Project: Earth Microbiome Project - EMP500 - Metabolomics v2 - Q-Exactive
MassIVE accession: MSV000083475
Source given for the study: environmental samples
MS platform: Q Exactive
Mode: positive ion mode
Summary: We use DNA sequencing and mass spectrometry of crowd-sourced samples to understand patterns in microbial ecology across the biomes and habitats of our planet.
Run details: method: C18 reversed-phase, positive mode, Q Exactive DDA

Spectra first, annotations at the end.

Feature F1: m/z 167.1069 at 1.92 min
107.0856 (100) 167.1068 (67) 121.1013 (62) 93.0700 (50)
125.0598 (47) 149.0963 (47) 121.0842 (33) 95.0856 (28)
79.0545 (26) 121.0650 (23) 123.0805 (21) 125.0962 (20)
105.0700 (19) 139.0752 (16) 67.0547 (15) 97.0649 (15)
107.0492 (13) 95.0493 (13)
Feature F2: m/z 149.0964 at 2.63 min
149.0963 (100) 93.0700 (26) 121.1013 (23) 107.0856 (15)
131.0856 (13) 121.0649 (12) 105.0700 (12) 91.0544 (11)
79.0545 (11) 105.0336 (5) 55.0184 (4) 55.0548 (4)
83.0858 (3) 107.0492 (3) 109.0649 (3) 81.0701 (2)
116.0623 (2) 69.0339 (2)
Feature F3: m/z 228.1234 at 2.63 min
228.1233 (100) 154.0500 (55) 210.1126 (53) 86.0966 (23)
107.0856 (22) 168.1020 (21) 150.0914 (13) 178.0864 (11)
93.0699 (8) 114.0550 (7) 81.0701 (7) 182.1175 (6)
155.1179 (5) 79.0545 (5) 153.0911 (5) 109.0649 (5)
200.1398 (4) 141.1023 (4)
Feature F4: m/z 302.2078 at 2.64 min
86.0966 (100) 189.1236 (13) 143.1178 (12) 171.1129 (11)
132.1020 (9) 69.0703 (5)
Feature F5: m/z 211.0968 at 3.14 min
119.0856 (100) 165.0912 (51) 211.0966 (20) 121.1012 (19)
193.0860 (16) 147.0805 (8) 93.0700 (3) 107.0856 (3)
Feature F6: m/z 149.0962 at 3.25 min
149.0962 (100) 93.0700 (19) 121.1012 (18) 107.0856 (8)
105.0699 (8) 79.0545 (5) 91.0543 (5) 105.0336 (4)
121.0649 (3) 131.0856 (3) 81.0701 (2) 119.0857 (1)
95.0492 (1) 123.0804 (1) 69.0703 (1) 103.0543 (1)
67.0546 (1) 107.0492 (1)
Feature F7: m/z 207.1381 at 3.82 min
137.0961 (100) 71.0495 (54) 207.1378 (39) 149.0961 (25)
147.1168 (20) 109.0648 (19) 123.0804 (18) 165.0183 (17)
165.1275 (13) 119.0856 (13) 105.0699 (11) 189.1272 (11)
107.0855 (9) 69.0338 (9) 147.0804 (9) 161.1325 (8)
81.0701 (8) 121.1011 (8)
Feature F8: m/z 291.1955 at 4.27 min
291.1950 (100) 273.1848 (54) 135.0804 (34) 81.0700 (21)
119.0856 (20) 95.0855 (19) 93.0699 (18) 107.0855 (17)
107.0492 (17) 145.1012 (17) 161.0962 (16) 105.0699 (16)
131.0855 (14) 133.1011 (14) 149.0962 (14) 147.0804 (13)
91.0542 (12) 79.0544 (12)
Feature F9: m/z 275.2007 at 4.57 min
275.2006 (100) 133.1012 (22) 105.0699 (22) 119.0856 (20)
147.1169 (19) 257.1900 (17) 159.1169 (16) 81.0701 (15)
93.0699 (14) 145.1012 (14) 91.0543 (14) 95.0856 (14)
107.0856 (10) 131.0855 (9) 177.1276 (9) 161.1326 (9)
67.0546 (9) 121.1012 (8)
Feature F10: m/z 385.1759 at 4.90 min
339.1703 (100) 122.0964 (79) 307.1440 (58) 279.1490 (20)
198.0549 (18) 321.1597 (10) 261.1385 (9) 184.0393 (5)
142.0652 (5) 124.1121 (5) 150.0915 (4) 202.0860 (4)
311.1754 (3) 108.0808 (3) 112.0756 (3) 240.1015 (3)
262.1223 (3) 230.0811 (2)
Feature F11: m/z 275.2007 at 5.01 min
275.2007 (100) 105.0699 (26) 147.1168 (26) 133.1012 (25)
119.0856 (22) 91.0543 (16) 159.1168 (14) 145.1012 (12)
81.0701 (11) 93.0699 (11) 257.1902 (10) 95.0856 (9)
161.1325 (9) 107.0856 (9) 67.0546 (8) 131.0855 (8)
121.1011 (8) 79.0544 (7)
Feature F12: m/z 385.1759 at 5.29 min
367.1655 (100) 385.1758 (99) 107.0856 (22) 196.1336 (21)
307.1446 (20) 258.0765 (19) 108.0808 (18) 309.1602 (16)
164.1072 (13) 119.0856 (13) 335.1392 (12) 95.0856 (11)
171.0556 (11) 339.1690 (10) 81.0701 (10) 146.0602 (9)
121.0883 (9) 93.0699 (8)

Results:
F1 (167.1069): Ion formula C10H15O2+; adduct and structure open. (p = 1.00)
F2 (149.0964): Ion formula C10H13O+; adduct and structure open. (p = 1.00)
F3 (228.1234): Ion formula C11H18NO4+; adduct and structure open. (p = 1.00)
F4 (302.2078): C14H28N3O4+; most likely C14H27N3O4 as [M+H]+. No structure assigned. (p = 0.98).
Possible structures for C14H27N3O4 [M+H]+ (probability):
CC(C)CC(N)C(=O)NCC(=O)NC(CC(C)C)C(=O)O 0.13
Leu-Gly-Ile, CCC(C)C(NC(=O)CNC(=O)C(N)CC(C)C)C(=O)O 0.08
Ile-Gly-Leu, CCC(C)C(N)C(=O)NCC(=O)NC(CC(C)C)C(=O)O 0.07
Ile-Gly-Ile, CCC(C)C(N)C(=O)NCC(=O)NC(C(=O)O)C(C)CC 0.05
not listed 0.67
F5 (211.0968): C11H15O4+; most likely C11H14O4 as [M+H]+. No structure assigned.
F6 (149.0962): Ion formula C10H13O+; adduct and structure open. (p = 1.00)
F7 (207.1381): Ion formula C13H19O2+; adduct and structure open. (p = 0.99)
F8 (291.1955): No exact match. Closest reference: FA 18:2;O3 ([M+H-2H2O]+ 293.2111), shifted by -2.0157 (-H2). Ion formula C18H27O3+. The scaffold is a hypothesis.
F9 (275.2007): Ion formula C18H27O2+; adduct and structure open. Class: Fatty Acyls.
F10 (385.1759): Assigned ions: 339.1703 C20H23N2O3+, 307.1440 C19H19N2O2+, 122.0964 C8H12N+. C21H25N2O5+; most likely C21H24N2O5 as [M+H]+. No structure assigned. (p = 1.00)
F11 (275.2007): Ion formula C18H27O2+; adduct and structure open. Class: Fatty Acyls.
F12 (385.1759): C21H25N2O5+; most likely C21H24N2O5 as [M+H]+. No structure assigned. (p = 0.91)
